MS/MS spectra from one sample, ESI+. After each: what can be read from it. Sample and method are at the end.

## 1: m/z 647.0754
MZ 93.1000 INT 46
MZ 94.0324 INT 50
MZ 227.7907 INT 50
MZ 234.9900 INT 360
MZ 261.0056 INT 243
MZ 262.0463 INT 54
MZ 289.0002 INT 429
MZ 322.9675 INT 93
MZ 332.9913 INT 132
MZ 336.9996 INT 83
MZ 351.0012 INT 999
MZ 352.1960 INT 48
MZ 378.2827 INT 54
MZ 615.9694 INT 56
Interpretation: Unassigned. Retention time: 1.9 min.

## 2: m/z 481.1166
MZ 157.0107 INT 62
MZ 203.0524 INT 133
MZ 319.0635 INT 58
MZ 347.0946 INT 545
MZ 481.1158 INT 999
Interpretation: Likely formula C16H26O15 ([M+Na]+, ion C16H26NaO15+). Estimated probability 0.96. Retention time: 1.9 min.
Structure candidates for C16H26O15 [M+Na]+, most likely first: O=C(O)CC(O)C(=O)OCC1OC(O)C(O)C(O)C1OC1OC(CO)C(O)C(O)C1O: 0.13; O=C(O)CC(O)C(=O)OCC1(OC2OC(CO)C(O)C(O)C2O)OC(CO)C(O)C1O: 0.06; O=C(O)CC(OC1OC(COC2OC(CO)C(O)C(O)C2O)C(O)C(O)C1O)C(=O)O: 0.05; other: 0.76
Fragment ions: m/z 157.0107 C4H6NaO5+; m/z 203.0524 C6H12NaO6+; m/z 319.0635 C10H16NaO10+ loss of C6H10O5; m/z 347.0946 C12H20NaO10+ loss of C4H6O5; m/z 481.1158 precursor

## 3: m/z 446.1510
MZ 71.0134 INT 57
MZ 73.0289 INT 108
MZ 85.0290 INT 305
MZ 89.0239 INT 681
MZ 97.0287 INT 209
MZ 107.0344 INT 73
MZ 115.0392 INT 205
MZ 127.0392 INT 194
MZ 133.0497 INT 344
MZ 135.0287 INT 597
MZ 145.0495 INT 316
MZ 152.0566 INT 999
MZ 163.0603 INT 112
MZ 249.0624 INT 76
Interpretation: Composition C15H28NO14+; not identified further. Estimated probability 0.96. Retention time: 1.9 min.
Fragment ions: m/z 71.0134 C3H3O2+; m/z 73.0289 C3H5O2+; m/z 85.0290 C4H5O2+; m/z 89.0239 C3H5O3+; m/z 97.0287 C5H5O2+; m/z 107.0344 C3H7O4+; m/z 115.0392 C5H7O3+; m/z 133.0497 C5H9O4+; m/z 135.0287 C4H7O5+; m/z 145.0495 C6H9O4+; m/z 152.0566 C4H10NO5+; m/z 163.0603 C6H11O5+; m/z 249.0624 C9H13O8+ loss of C6H15NO6

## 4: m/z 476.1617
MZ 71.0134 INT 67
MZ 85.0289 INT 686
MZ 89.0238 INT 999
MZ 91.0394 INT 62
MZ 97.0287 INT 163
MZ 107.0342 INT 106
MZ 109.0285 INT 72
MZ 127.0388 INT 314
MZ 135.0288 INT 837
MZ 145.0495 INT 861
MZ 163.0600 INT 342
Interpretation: Likely formula C16H26O15 ([M+NH4]+, ion C16H30NO15+). Class: Saccharolipids. Estimated probability 0.96. Retention time: 1.9 min.
Structure candidates for C16H26O15 [M+NH4]+, most likely first: O=C(O)CC(O)C(=O)OCC1OC(O)C(O)C(O)C1OC1OC(CO)C(O)C(O)C1O: 0.11; O=C(O)CC(O)C(=O)OCC1(OC2OC(CO)C(O)C(O)C2O)OC(CO)C(O)C1O: 0.05; O=C(O)CC(O)C(=O)OCC1OC(OC2(CO)OC(CO)C(O)C2O)C(O)C(O)C1O (in silico): 0.04; other: 0.80
Fragment ions: m/z 71.0134 C3H3O2+; m/z 85.0289 C4H5O2+; m/z 89.0238 C3H5O3+; m/z 91.0394 C3H7O3+; m/z 97.0287 C5H5O2+; m/z 107.0342 C3H7O4+; m/z 109.0285 C6H5O2+; m/z 135.0288 C4H7O5+; m/z 145.0495 C6H9O4+; m/z 163.0600 C6H11O5+

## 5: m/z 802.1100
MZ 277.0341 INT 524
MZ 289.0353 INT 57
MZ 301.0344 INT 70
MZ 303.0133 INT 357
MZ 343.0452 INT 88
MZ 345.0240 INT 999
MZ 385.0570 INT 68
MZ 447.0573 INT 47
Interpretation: Likely formula C34H24O22 ([M+NH4]+, ion C34H28NO22+). Estimated probability 0.97. Retention time: 1.9 min.
Structure candidates for C34H24O22 [M+NH4]+, most likely first: Pedunculagin, O=C1OCC2OC(O)C3OC(=O)c4cc(O)c(O)c(O)c4-c4c(cc(O)c(O)c4O)C(=O)OC3C2OC(=O)c2cc(O)c(O)c(O)c2-c2c1cc(O)c(O)c2O: 0.53; Casuariin, O=C1OCC(O)C(C2OC(=O)c3cc(O)c(O)c(O)c3-c3c(O)c(O)c(O)c4c3C(=O)OC2C4O)OC(=O)c2cc(O)c(O)c(O)c2-c2c1cc(O)c(O)c2O: 0.08; other: 0.39
Fragment ions: m/z 277.0341 C13H9O7+; m/z 289.0353 C14H9O7+; m/z 301.0344 C15H9O7+; m/z 343.0452 C17H11O8+; m/z 345.0240 C16H9O9+; m/z 385.0570 C19H13O9+; m/z 447.0573 C20H15O12+

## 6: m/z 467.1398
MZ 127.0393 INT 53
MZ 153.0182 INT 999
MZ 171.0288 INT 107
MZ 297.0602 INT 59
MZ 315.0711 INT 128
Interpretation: Likely formula C18H26O14 ([M+H]+, ion C18H27O14+). Estimated probability 0.99. Retention time: 1.9 min.
Structure candidates for C18H26O14 [M+H]+, most likely first: O=C(OCC1OC(OC(CO)C(O)(CO)CO)C(O)C(O)C1O)c1cc(O)c(O)c(O)c1: 0.13; O=C(OCC1OC(OCC(O)C(O)C(O)CO)C(O)C(O)C1O)c1cc(O)c(O)c(O)c1 (in silico): 0.09; O=C(OCC1OC(OC(CO)C(O)C(O)CO)C(O)C(O)C1O)c1cc(O)c(O)c(O)c1 (in silico): 0.03; other: 0.75
Fragment ions: m/z 153.0182 C7H5O4+; m/z 171.0288 C7H7O5+; m/z 315.0711 C13H15O9+ loss of C5H12O5

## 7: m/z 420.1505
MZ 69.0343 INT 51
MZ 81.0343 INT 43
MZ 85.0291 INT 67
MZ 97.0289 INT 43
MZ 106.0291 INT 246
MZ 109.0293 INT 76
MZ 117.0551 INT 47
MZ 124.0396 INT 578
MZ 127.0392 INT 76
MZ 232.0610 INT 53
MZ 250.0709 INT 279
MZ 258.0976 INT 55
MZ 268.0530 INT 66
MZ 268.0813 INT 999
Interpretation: Likely formula C17H25NO11 ([M+H]+, ion C17H26NO11+). Class: Fatty Acyls. Estimated probability 0.97. Retention time: 1.9 min.
Structure candidates for C17H25NO11 [M+H]+, most likely first: O=C(OCC1OC(OCC(O)C(O)C(O)CO)C(O)C(O)C1O)c1cccnc1 (in silico): 0.16; O=C(OCC1OC(OC(C(O)CO)C(O)CO)C(O)C(O)C1O)c1cccnc1 (in silico): 0.03; O=C(OCC1OC(OC(CO)C(O)C(O)CO)C(O)C(O)C1O)c1cccnc1 (in silico): 0.03; other: 0.78
Fragment ions: m/z 69.0343 C4H5O+; m/z 81.0343 C5H5O+; m/z 85.0291 C4H5O2+; m/z 97.0289 C5H5O2+; m/z 106.0291 C6H4NO+; m/z 109.0293 C6H5O2+; m/z 117.0551 C5H9O3+; m/z 124.0396 C6H6NO2+; m/z 258.0976 C11H16NO6+ loss of C6H10O5; m/z 268.0813 C12H14NO6+ loss of C5H12O5

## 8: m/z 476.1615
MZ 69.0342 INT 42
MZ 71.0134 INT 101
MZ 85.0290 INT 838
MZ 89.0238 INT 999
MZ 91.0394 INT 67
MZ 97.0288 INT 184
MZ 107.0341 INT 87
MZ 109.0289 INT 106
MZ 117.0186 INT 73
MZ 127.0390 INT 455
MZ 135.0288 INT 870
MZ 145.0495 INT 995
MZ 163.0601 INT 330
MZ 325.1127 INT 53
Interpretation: Likely formula C16H26O15 ([M+NH4]+, ion C16H30NO15+). Class: Saccharolipids. Estimated probability 0.96. Retention time: 2.0 min.
Structure candidates for C16H26O15 [M+NH4]+, most likely first: O=C(O)CC(O)C(=O)OCC1OC(O)C(O)C(O)C1OC1OC(CO)C(O)C(O)C1O: 0.11; O=C(O)CC(O)C(=O)OCC1(OC2OC(CO)C(O)C(O)C2O)OC(CO)C(O)C1O: 0.05; O=C(O)CC(O)C(=O)OCC1OC(OC2(CO)OC(CO)C(O)C2O)C(O)C(O)C1O (in silico): 0.04; other: 0.80
Fragment ions: m/z 69.0342 C4H5O+; m/z 71.0134 C3H3O2+; m/z 85.0290 C4H5O2+; m/z 89.0238 C3H5O3+; m/z 91.0394 C3H7O3+; m/z 97.0288 C5H5O2+; m/z 107.0341 C3H7O4+; m/z 109.0289 C6H5O2+; m/z 117.0186 C4H5O4+; m/z 135.0288 C4H7O5+; m/z 145.0495 C6H9O4+; m/z 163.0601 C6H11O5+; m/z 325.1127 C12H21O10+ loss of C4H9NO5

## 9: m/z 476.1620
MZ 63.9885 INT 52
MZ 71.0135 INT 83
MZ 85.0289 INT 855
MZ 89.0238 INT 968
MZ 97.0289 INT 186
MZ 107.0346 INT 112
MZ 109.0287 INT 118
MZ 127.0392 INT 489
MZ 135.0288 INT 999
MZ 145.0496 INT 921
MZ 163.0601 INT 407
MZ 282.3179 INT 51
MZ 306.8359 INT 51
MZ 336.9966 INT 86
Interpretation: Likely formula C16H26O15 ([M+NH4]+, ion C16H30NO15+). Class: Saccharolipids. Estimated probability 0.96. Retention time: 2.0 min.
Structure candidates for C16H26O15 [M+NH4]+, most likely first: O=C(O)CC(O)C(=O)OCC1OC(O)C(O)C(O)C1OC1OC(CO)C(O)C(O)C1O: 0.11; O=C(O)CC(O)C(=O)OCC1(OC2OC(CO)C(O)C(O)C2O)OC(CO)C(O)C1O: 0.05; O=C(O)CC(O)C(=O)OCC1OC(OC2(CO)OC(CO)C(O)C2O)C(O)C(O)C1O (in silico): 0.04; other: 0.80
Fragment ions: m/z 71.0135 C3H3O2+; m/z 85.0289 C4H5O2+; m/z 89.0238 C3H5O3+; m/z 97.0289 C5H5O2+; m/z 107.0346 C3H7O4+; m/z 109.0287 C6H5O2+; m/z 135.0288 C4H7O5+; m/z 145.0496 C6H9O4+; m/z 163.0601 C6H11O5+

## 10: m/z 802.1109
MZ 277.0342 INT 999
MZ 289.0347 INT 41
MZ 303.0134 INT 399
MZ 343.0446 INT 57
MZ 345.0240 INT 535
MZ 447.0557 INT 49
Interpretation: Likely formula C34H24O22 ([M+NH4]+, ion C34H28NO22+). Class: Tannins. Estimated probability 0.99. Retention time: 2.0 min.
Structure candidates for C34H24O22 [M+NH4]+, most likely first: Pedunculagin, O=C1OCC2OC(O)C3OC(=O)c4cc(O)c(O)c(O)c4-c4c(cc(O)c(O)c4O)C(=O)OC3C2OC(=O)c2cc(O)c(O)c(O)c2-c2c1cc(O)c(O)c2O: 0.53; Casuariin, O=C1OCC(O)C(C2OC(=O)c3cc(O)c(O)c(O)c3-c3c(O)c(O)c(O)c4c3C(=O)OC2C4O)OC(=O)c2cc(O)c(O)c(O)c2-c2c1cc(O)c(O)c2O: 0.08; other: 0.39
Fragment ions: m/z 277.0342 C13H9O7+; m/z 289.0347 C14H9O7+; m/z 343.0446 C17H11O8+; m/z 345.0240 C16H9O9+; m/z 447.0557 C20H15O12+

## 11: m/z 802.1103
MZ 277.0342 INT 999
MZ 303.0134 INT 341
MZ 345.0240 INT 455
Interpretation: Likely formula C34H24O22 ([M+NH4]+, ion C34H28NO22+). Class: Tannins. Estimated probability 0.99. Retention time: 2.0 min.
Structure candidates for C34H24O22 [M+NH4]+, most likely first: Pedunculagin, O=C1OCC2OC(O)C3OC(=O)c4cc(O)c(O)c(O)c4-c4c(cc(O)c(O)c4O)C(=O)OC3C2OC(=O)c2cc(O)c(O)c(O)c2-c2c1cc(O)c(O)c2O: 0.53; Casuariin, O=C1OCC(O)C(C2OC(=O)c3cc(O)c(O)c(O)c3-c3c(O)c(O)c(O)c4c3C(=O)OC2C4O)OC(=O)c2cc(O)c(O)c(O)c2-c2c1cc(O)c(O)c2O: 0.08; other: 0.39
Fragment ions: m/z 277.0342 C13H9O7+; m/z 345.0240 C16H9O9+

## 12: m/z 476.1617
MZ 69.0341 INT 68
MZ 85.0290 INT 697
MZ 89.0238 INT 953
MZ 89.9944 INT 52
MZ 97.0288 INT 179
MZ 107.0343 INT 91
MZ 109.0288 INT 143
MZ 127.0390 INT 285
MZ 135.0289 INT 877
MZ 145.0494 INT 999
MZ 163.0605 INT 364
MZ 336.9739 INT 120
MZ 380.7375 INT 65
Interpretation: Likely formula C16H26O15 ([M+NH4]+, ion C16H30NO15+). Class: Saccharolipids. Estimated probability 0.96. Retention time: 2.0 min.
Structure candidates for C16H26O15 [M+NH4]+, most likely first: O=C(O)CC(O)C(=O)OCC1OC(O)C(O)C(O)C1OC1OC(CO)C(O)C(O)C1O: 0.11; O=C(O)CC(O)C(=O)OCC1(OC2OC(CO)C(O)C(O)C2O)OC(CO)C(O)C1O: 0.05; O=C(O)CC(O)C(=O)OCC1OC(OC2(CO)OC(CO)C(O)C2O)C(O)C(O)C1O (in silico): 0.04; other: 0.80
Fragment ions: m/z 69.0341 C4H5O+; m/z 85.0290 C4H5O2+; m/z 89.0238 C3H5O3+; m/z 97.0288 C5H5O2+; m/z 107.0343 C3H7O4+; m/z 109.0288 C6H5O2+; m/z 135.0289 C4H7O5+; m/z 145.0494 C6H9O4+; m/z 163.0605 C6H11O5+

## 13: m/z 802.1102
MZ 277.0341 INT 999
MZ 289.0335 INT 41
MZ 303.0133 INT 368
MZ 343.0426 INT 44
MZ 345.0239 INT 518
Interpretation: Likely formula C34H24O22 ([M+NH4]+, ion C34H28NO22+). Class: Tannins. Estimated probability 0.99. Retention time: 2.0 min.
Structure candidates for C34H24O22 [M+NH4]+, most likely first: Pedunculagin, O=C1OCC2OC(O)C3OC(=O)c4cc(O)c(O)c(O)c4-c4c(cc(O)c(O)c4O)C(=O)OC3C2OC(=O)c2cc(O)c(O)c(O)c2-c2c1cc(O)c(O)c2O: 0.53; Casuariin, O=C1OCC(O)C(C2OC(=O)c3cc(O)c(O)c(O)c3-c3c(O)c(O)c(O)c4c3C(=O)OC2C4O)OC(=O)c2cc(O)c(O)c(O)c2-c2c1cc(O)c(O)c2O: 0.08; other: 0.39
Fragment ions: m/z 277.0341 C13H9O7+; m/z 345.0239 C16H9O9+

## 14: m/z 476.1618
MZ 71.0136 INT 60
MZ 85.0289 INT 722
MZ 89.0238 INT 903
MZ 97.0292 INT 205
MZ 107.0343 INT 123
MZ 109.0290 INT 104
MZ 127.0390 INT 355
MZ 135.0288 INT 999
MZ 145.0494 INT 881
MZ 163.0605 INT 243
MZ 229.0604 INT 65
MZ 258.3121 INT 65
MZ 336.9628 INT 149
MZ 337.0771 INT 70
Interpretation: Likely formula C16H26O15 ([M+NH4]+, ion C16H30NO15+). Class: Saccharolipids. Estimated probability 0.95. Retention time: 2.0 min.
Structure candidates for C16H26O15 [M+NH4]+, most likely first: O=C(O)CC(O)C(=O)OCC1OC(O)C(O)C(O)C1OC1OC(CO)C(O)C(O)C1O: 0.11; O=C(O)CC(O)C(=O)OCC1(OC2OC(CO)C(O)C(O)C2O)OC(CO)C(O)C1O: 0.05; O=C(O)CC(O)C(=O)OCC1OC(OC2(CO)OC(CO)C(O)C2O)C(O)C(O)C1O (in silico): 0.04; other: 0.80
Fragment ions: m/z 71.0136 C3H3O2+; m/z 85.0289 C4H5O2+; m/z 89.0238 C3H5O3+; m/z 97.0292 C5H5O2+; m/z 107.0343 C3H7O4+; m/z 109.0290 C6H5O2+; m/z 135.0288 C4H7O5+; m/z 145.0494 C6H9O4+; m/z 163.0605 C6H11O5+

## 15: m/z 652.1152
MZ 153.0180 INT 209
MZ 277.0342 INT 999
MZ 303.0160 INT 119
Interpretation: Likely formula C27H22O18 ([M+NH4]+, ion C27H26NO18+). Class: Tannins. Estimated probability 0.99. Retention time: 2.0 min.
Structure candidates for C27H22O18 [M+NH4]+, most likely first: Strictinin, O=C(OC1OC2COC(=O)c3cc(O)c(O)c(O)c3-c3c(cc(O)c(O)c3O)C(=O)OC2C(O)C1O)c1cc(O)c(O)c(O)c1: 0.10; sanguiin h4, O=C(OC1OC(CO)C(O)C2OC(=O)c3cc(O)c(O)c(O)c3-c3c(cc(O)c(O)c3O)C(=O)OC12)c1cc(O)c(O)c(O)c1: 0.05; O=C(OC1C(O)OC2COC(=O)c3cc(O)c(O)c(O)c3-c3c(cc(O)c(O)c3O)C(=O)OC2C1O)c1cc(O)c(O)c(O)c1: 0.04; Hippomannin A, O=CC(OC(=O)c1cc(O)c(O)c(O)c1)C(O)C1OC(=O)c2cc(O)c(O)c(O)c2-c2c(cc(O)c(O)c2O)C(=O)OCC1O: 0.04; other: 0.77
Fragment ions: m/z 153.0180 C7H5O4+; m/z 277.0342 C13H9O7+

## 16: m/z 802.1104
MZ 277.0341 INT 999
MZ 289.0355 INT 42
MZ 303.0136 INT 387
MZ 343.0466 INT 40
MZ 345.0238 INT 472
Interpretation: Likely formula C34H24O22 ([M+NH4]+, ion C34H28NO22+). Class: Tannins. Estimated probability 0.99. Retention time: 2.0 min.
Structure candidates for C34H24O22 [M+NH4]+, most likely first: Pedunculagin, O=C1OCC2OC(O)C3OC(=O)c4cc(O)c(O)c(O)c4-c4c(cc(O)c(O)c4O)C(=O)OC3C2OC(=O)c2cc(O)c(O)c(O)c2-c2c1cc(O)c(O)c2O: 0.53; Casuariin, O=C1OCC(O)C(C2OC(=O)c3cc(O)c(O)c(O)c3-c3c(O)c(O)c(O)c4c3C(=O)OC2C4O)OC(=O)c2cc(O)c(O)c(O)c2-c2c1cc(O)c(O)c2O: 0.08; other: 0.39
Fragment ions: m/z 277.0341 C13H9O7+; m/z 289.0355 C14H9O7+; m/z 343.0466 C17H11O8+; m/z 345.0238 C16H9O9+

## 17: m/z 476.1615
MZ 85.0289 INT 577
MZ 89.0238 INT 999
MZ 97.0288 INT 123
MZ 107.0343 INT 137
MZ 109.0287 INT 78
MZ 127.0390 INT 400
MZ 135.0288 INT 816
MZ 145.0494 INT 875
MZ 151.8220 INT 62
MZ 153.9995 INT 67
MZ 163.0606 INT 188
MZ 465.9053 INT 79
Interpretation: Likely formula C16H26O15 ([M+NH4]+, ion C16H30NO15+). Class: Saccharolipids. Estimated probability 0.96. Retention time: 2.0 min.
Structure candidates for C16H26O15 [M+NH4]+, most likely first: O=C(O)CC(O)C(=O)OCC1OC(O)C(O)C(O)C1OC1OC(CO)C(O)C(O)C1O: 0.11; O=C(O)CC(O)C(=O)OCC1(OC2OC(CO)C(O)C(O)C2O)OC(CO)C(O)C1O: 0.05; O=C(O)CC(O)C(=O)OCC1OC(OC2(CO)OC(CO)C(O)C2O)C(O)C(O)C1O (in silico): 0.04; other: 0.80
Fragment ions: m/z 85.0289 C4H5O2+; m/z 89.0238 C3H5O3+; m/z 97.0288 C5H5O2+; m/z 107.0343 C3H7O4+; m/z 109.0287 C6H5O2+; m/z 135.0288 C4H7O5+; m/z 145.0494 C6H9O4+; m/z 153.9995 C2H4NO7+; m/z 163.0606 C6H11O5+

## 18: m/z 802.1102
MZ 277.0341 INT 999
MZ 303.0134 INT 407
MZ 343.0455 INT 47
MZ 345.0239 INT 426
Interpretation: Likely formula C34H24O22 ([M+NH4]+, ion C34H28NO22+). Estimated probability 0.99. Retention time: 2.0 min.
Structure candidates for C34H24O22 [M+NH4]+, most likely first: Pedunculagin, O=C1OCC2OC(O)C3OC(=O)c4cc(O)c(O)c(O)c4-c4c(cc(O)c(O)c4O)C(=O)OC3C2OC(=O)c2cc(O)c(O)c(O)c2-c2c1cc(O)c(O)c2O: 0.53; Casuariin, O=C1OCC(O)C(C2OC(=O)c3cc(O)c(O)c(O)c3-c3c(O)c(O)c(O)c4c3C(=O)OC2C4O)OC(=O)c2cc(O)c(O)c(O)c2-c2c1cc(O)c(O)c2O: 0.08; other: 0.39
Fragment ions: m/z 277.0341 C13H9O7+; m/z 343.0455 C17H11O8+; m/z 345.0239 C16H9O9+

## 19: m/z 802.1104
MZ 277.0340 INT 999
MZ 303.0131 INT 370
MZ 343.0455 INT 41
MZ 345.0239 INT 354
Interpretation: Likely formula C34H24O22 ([M+NH4]+, ion C34H28NO22+). Class: Tannins. Estimated probability 0.99. Retention time: 2.0 min.
Structure candidates for C34H24O22 [M+NH4]+, most likely first: Pedunculagin, O=C1OCC2OC(O)C3OC(=O)c4cc(O)c(O)c(O)c4-c4c(cc(O)c(O)c4O)C(=O)OC3C2OC(=O)c2cc(O)c(O)c(O)c2-c2c1cc(O)c(O)c2O: 0.53; Casuariin, O=C1OCC(O)C(C2OC(=O)c3cc(O)c(O)c(O)c3-c3c(O)c(O)c(O)c4c3C(=O)OC2C4O)OC(=O)c2cc(O)c(O)c(O)c2-c2c1cc(O)c(O)c2O: 0.08; other: 0.39
Fragment ions: m/z 277.0340 C13H9O7+; m/z 343.0455 C17H11O8+; m/z 345.0239 C16H9O9+

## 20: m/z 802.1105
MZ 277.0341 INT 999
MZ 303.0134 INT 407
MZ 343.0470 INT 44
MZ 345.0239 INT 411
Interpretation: Likely formula C34H24O22 ([M+NH4]+, ion C34H28NO22+). Class: Tannins. Estimated probability 0.99. Retention time: 2.1 min.
Structure candidates for C34H24O22 [M+NH4]+, most likely first: Pedunculagin, O=C1OCC2OC(O)C3OC(=O)c4cc(O)c(O)c(O)c4-c4c(cc(O)c(O)c4O)C(=O)OC3C2OC(=O)c2cc(O)c(O)c(O)c2-c2c1cc(O)c(O)c2O: 0.53; Casuariin, O=C1OCC(O)C(C2OC(=O)c3cc(O)c(O)c(O)c3-c3c(O)c(O)c(O)c4c3C(=O)OC2C4O)OC(=O)c2cc(O)c(O)c(O)c2-c2c1cc(O)c(O)c2O: 0.08; other: 0.39
Fragment ions: m/z 277.0341 C13H9O7+; m/z 343.0470 C17H11O8+; m/z 345.0239 C16H9O9+

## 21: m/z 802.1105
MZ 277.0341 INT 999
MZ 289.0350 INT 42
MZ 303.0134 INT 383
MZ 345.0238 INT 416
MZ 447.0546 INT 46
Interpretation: Likely formula C34H24O22 ([M+NH4]+, ion C34H28NO22+). Estimated probability 0.99. Retention time: 2.1 min.
Structure candidates for C34H24O22 [M+NH4]+, most likely first: Pedunculagin, O=C1OCC2OC(O)C3OC(=O)c4cc(O)c(O)c(O)c4-c4c(cc(O)c(O)c4O)C(=O)OC3C2OC(=O)c2cc(O)c(O)c(O)c2-c2c1cc(O)c(O)c2O: 0.53; Casuariin, O=C1OCC(O)C(C2OC(=O)c3cc(O)c(O)c(O)c3-c3c(O)c(O)c(O)c4c3C(=O)OC2C4O)OC(=O)c2cc(O)c(O)c(O)c2-c2c1cc(O)c(O)c2O: 0.08; other: 0.39
Fragment ions: m/z 277.0341 C13H9O7+; m/z 289.0350 C14H9O7+; m/z 345.0238 C16H9O9+

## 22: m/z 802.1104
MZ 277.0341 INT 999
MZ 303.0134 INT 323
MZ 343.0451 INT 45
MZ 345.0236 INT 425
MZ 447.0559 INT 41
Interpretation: Likely formula C34H24O22 ([M+NH4]+, ion C34H28NO22+). Class: Tannins. Estimated probability 0.99. Retention time: 2.1 min.
Structure candidates for C34H24O22 [M+NH4]+, most likely first: Pedunculagin, O=C1OCC2OC(O)C3OC(=O)c4cc(O)c(O)c(O)c4-c4c(cc(O)c(O)c4O)C(=O)OC3C2OC(=O)c2cc(O)c(O)c(O)c2-c2c1cc(O)c(O)c2O: 0.53; Casuariin, O=C1OCC(O)C(C2OC(=O)c3cc(O)c(O)c(O)c3-c3c(O)c(O)c(O)c4c3C(=O)OC2C4O)OC(=O)c2cc(O)c(O)c(O)c2-c2c1cc(O)c(O)c2O: 0.08; other: 0.39
Fragment ions: m/z 277.0341 C13H9O7+; m/z 343.0451 C17H11O8+; m/z 345.0236 C16H9O9+; m/z 447.0559 C20H15O12+

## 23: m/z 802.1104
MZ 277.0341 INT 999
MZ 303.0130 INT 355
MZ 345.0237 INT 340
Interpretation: Likely formula C34H24O22 ([M+NH4]+, ion C34H28NO22+). Class: Tannins. Estimated probability 0.99. Retention time: 2.1 min.
Structure candidates for C34H24O22 [M+NH4]+, most likely first: Pedunculagin, O=C1OCC2OC(O)C3OC(=O)c4cc(O)c(O)c(O)c4-c4c(cc(O)c(O)c4O)C(=O)OC3C2OC(=O)c2cc(O)c(O)c(O)c2-c2c1cc(O)c(O)c2O: 0.53; Casuariin, O=C1OCC(O)C(C2OC(=O)c3cc(O)c(O)c(O)c3-c3c(O)c(O)c(O)c4c3C(=O)OC2C4O)OC(=O)c2cc(O)c(O)c(O)c2-c2c1cc(O)c(O)c2O: 0.08; other: 0.39
Fragment ions: m/z 277.0341 C13H9O7+; m/z 345.0237 C16H9O9+

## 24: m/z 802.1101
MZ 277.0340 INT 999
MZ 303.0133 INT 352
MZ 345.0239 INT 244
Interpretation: Likely formula C34H24O22 ([M+NH4]+, ion C34H28NO22+). Class: Tannins. Estimated probability 0.99. Retention time: 2.1 min.
Structure candidates for C34H24O22 [M+NH4]+, most likely first: Pedunculagin, O=C1OCC2OC(O)C3OC(=O)c4cc(O)c(O)c(O)c4-c4c(cc(O)c(O)c4O)C(=O)OC3C2OC(=O)c2cc(O)c(O)c(O)c2-c2c1cc(O)c(O)c2O: 0.53; Casuariin, O=C1OCC(O)C(C2OC(=O)c3cc(O)c(O)c(O)c3-c3c(O)c(O)c(O)c4c3C(=O)OC2C4O)OC(=O)c2cc(O)c(O)c(O)c2-c2c1cc(O)c(O)c2O: 0.08; other: 0.39
Fragment ions: m/z 277.0340 C13H9O7+; m/z 345.0239 C16H9O9+

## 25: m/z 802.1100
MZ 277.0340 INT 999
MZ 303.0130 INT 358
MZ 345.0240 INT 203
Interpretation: Likely formula C34H24O22 ([M+NH4]+, ion C34H28NO22+). Class: Tannins. Estimated probability 0.99. Retention time: 2.1 min.
Structure candidates for C34H24O22 [M+NH4]+, most likely first: Pedunculagin, O=C1OCC2OC(O)C3OC(=O)c4cc(O)c(O)c(O)c4-c4c(cc(O)c(O)c4O)C(=O)OC3C2OC(=O)c2cc(O)c(O)c(O)c2-c2c1cc(O)c(O)c2O: 0.53; Casuariin, O=C1OCC(O)C(C2OC(=O)c3cc(O)c(O)c(O)c3-c3c(O)c(O)c(O)c4c3C(=O)OC2C4O)OC(=O)c2cc(O)c(O)c(O)c2-c2c1cc(O)c(O)c2O: 0.08; other: 0.39
Fragment ions: m/z 277.0340 C13H9O7+; m/z 345.0240 C16H9O9+

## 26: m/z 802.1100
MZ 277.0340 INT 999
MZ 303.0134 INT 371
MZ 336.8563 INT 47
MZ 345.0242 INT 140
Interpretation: Likely formula C34H24O22 ([M+NH4]+, ion C34H28NO22+). Class: Tannins. Estimated probability 0.98. Retention time: 2.1 min.
Structure candidates for C34H24O22 [M+NH4]+, most likely first: Pedunculagin, O=C1OCC2OC(O)C3OC(=O)c4cc(O)c(O)c(O)c4-c4c(cc(O)c(O)c4O)C(=O)OC3C2OC(=O)c2cc(O)c(O)c(O)c2-c2c1cc(O)c(O)c2O: 0.53; Casuariin, O=C1OCC(O)C(C2OC(=O)c3cc(O)c(O)c(O)c3-c3c(O)c(O)c(O)c4c3C(=O)OC2C4O)OC(=O)c2cc(O)c(O)c(O)c2-c2c1cc(O)c(O)c2O: 0.08; other: 0.39
Fragment ions: m/z 277.0340 C13H9O7+; m/z 345.0242 C16H9O9+

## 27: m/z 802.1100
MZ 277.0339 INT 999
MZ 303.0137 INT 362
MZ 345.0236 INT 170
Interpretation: Likely formula C34H24O22 ([M+NH4]+, ion C34H28NO22+). Class: Tannins. Estimated probability 0.98. Retention time: 2.1 min.
Structure candidates for C34H24O22 [M+NH4]+, most likely first: Pedunculagin, O=C1OCC2OC(O)C3OC(=O)c4cc(O)c(O)c(O)c4-c4c(cc(O)c(O)c4O)C(=O)OC3C2OC(=O)c2cc(O)c(O)c(O)c2-c2c1cc(O)c(O)c2O: 0.53; Casuariin, O=C1OCC(O)C(C2OC(=O)c3cc(O)c(O)c(O)c3-c3c(O)c(O)c(O)c4c3C(=O)OC2C4O)OC(=O)c2cc(O)c(O)c(O)c2-c2c1cc(O)c(O)c2O: 0.08; other: 0.39
Fragment ions: m/z 277.0339 C13H9O7+; m/z 345.0236 C16H9O9+

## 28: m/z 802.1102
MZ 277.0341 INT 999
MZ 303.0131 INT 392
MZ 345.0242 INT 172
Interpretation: Likely formula C34H24O22 ([M+NH4]+, ion C34H28NO22+). Estimated probability 0.98. Retention time: 2.1 min.
Structure candidates for C34H24O22 [M+NH4]+, most likely first: Pedunculagin, O=C1OCC2OC(O)C3OC(=O)c4cc(O)c(O)c(O)c4-c4c(cc(O)c(O)c4O)C(=O)OC3C2OC(=O)c2cc(O)c(O)c(O)c2-c2c1cc(O)c(O)c2O: 0.53; Casuariin, O=C1OCC(O)C(C2OC(=O)c3cc(O)c(O)c(O)c3-c3c(O)c(O)c(O)c4c3C(=O)OC2C4O)OC(=O)c2cc(O)c(O)c(O)c2-c2c1cc(O)c(O)c2O: 0.08; other: 0.39
Fragment ions: m/z 277.0341 C13H9O7+; m/z 345.0242 C16H9O9+

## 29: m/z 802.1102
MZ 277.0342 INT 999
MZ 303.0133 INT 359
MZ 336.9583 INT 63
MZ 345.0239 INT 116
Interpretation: Likely formula C34H24O22 ([M+NH4]+, ion C34H28NO22+). Class: Tannins. Estimated probability 0.96. Retention time: 2.2 min.
Structure candidates for C34H24O22 [M+NH4]+, most likely first: Pedunculagin, O=C1OCC2OC(O)C3OC(=O)c4cc(O)c(O)c(O)c4-c4c(cc(O)c(O)c4O)C(=O)OC3C2OC(=O)c2cc(O)c(O)c(O)c2-c2c1cc(O)c(O)c2O: 0.53; Casuariin, O=C1OCC(O)C(C2OC(=O)c3cc(O)c(O)c(O)c3-c3c(O)c(O)c(O)c4c3C(=O)OC2C4O)OC(=O)c2cc(O)c(O)c(O)c2-c2c1cc(O)c(O)c2O: 0.08; other: 0.39
Fragment ions: m/z 277.0342 C13H9O7+; m/z 345.0239 C16H9O9+

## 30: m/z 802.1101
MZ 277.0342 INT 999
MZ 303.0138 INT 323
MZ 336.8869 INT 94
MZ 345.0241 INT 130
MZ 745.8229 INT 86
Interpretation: Likely formula C34H24O22 ([M+NH4]+, ion C34H28NO22+). Class: Tannins. Estimated probability 0.96. Retention time: 2.2 min.
Structure candidates for C34H24O22 [M+NH4]+, most likely first: Pedunculagin, O=C1OCC2OC(O)C3OC(=O)c4cc(O)c(O)c(O)c4-c4c(cc(O)c(O)c4O)C(=O)OC3C2OC(=O)c2cc(O)c(O)c(O)c2-c2c1cc(O)c(O)c2O: 0.53; Casuariin, O=C1OCC(O)C(C2OC(=O)c3cc(O)c(O)c(O)c3-c3c(O)c(O)c(O)c4c3C(=O)OC2C4O)OC(=O)c2cc(O)c(O)c(O)c2-c2c1cc(O)c(O)c2O: 0.08; other: 0.39
Fragment ions: m/z 277.0342 C13H9O7+; m/z 345.0241 C16H9O9+

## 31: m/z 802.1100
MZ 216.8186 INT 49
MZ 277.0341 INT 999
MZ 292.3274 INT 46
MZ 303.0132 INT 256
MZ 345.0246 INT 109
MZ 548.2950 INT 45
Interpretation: Likely formula C34H24O22 ([M+NH4]+, ion C34H28NO22+). Class: Tannins. Estimated probability 0.96. Retention time: 2.2 min.
Structure candidates for C34H24O22 [M+NH4]+, most likely first: Pedunculagin, O=C1OCC2OC(O)C3OC(=O)c4cc(O)c(O)c(O)c4-c4c(cc(O)c(O)c4O)C(=O)OC3C2OC(=O)c2cc(O)c(O)c(O)c2-c2c1cc(O)c(O)c2O: 0.53; Casuariin, O=C1OCC(O)C(C2OC(=O)c3cc(O)c(O)c(O)c3-c3c(O)c(O)c(O)c4c3C(=O)OC2C4O)OC(=O)c2cc(O)c(O)c(O)c2-c2c1cc(O)c(O)c2O: 0.08; other: 0.39
Fragment ions: m/z 277.0341 C13H9O7+; m/z 345.0246 C16H9O9+

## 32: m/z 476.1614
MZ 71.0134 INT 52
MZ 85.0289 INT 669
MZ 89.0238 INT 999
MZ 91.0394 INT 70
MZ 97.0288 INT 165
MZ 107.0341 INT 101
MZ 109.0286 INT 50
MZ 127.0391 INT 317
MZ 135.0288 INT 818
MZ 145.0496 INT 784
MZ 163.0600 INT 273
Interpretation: Likely formula C16H26O15 ([M+NH4]+, ion C16H30NO15+). Class: Saccharolipids. Estimated probability 0.96. Retention time: 2.2 min.
Structure candidates for C16H26O15 [M+NH4]+, most likely first: O=C(O)CC(O)C(=O)OCC1OC(O)C(O)C(O)C1OC1OC(CO)C(O)C(O)C1O: 0.11; O=C(O)CC(O)C(=O)OCC1(OC2OC(CO)C(O)C(O)C2O)OC(CO)C(O)C1O: 0.05; O=C(O)CC(O)C(=O)OCC1OC(OC2(CO)OC(CO)C(O)C2O)C(O)C(O)C1O (in silico): 0.04; other: 0.80
Fragment ions: m/z 71.0134 C3H3O2+; m/z 85.0289 C4H5O2+; m/z 89.0238 C3H5O3+; m/z 91.0394 C3H7O3+; m/z 97.0288 C5H5O2+; m/z 107.0341 C3H7O4+; m/z 109.0286 C6H5O2+; m/z 135.0288 C4H7O5+; m/z 145.0496 C6H9O4+; m/z 163.0600 C6H11O5+

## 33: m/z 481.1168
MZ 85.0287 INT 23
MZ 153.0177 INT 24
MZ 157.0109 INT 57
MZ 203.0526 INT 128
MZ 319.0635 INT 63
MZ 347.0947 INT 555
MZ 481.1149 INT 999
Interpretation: Likely formula C16H26O15 ([M+Na]+, ion C16H26NaO15+). Estimated probability 0.95. Retention time: 2.2 min.
Structure candidates for C16H26O15 [M+Na]+, most likely first: O=C(O)CC(O)C(=O)OCC1OC(O)C(O)C(O)C1OC1OC(CO)C(O)C(O)C1O: 0.12; O=C(O)CC(O)C(=O)OCC1(OC2OC(CO)C(O)C(O)C2O)OC(CO)C(O)C1O: 0.06; O=C(O)CC(OC1OC(COC2OC(CO)C(O)C(O)C2O)C(O)C(O)C1O)C(=O)O: 0.05; other: 0.77
Fragment ions: m/z 85.0287 C4H5O2+; m/z 157.0109 C4H6NaO5+; m/z 203.0526 C6H12NaO6+; m/z 319.0635 C10H16NaO10+ loss of C6H10O5; m/z 347.0947 C12H20NaO10+ loss of C4H6O5; m/z 481.1149 precursor

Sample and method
Organism or sample type: Euphorbia tirucalli
Instrument: Orbitrap Fusion
This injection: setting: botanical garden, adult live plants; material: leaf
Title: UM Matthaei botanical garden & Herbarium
Keywords: Plant peptides
Accession: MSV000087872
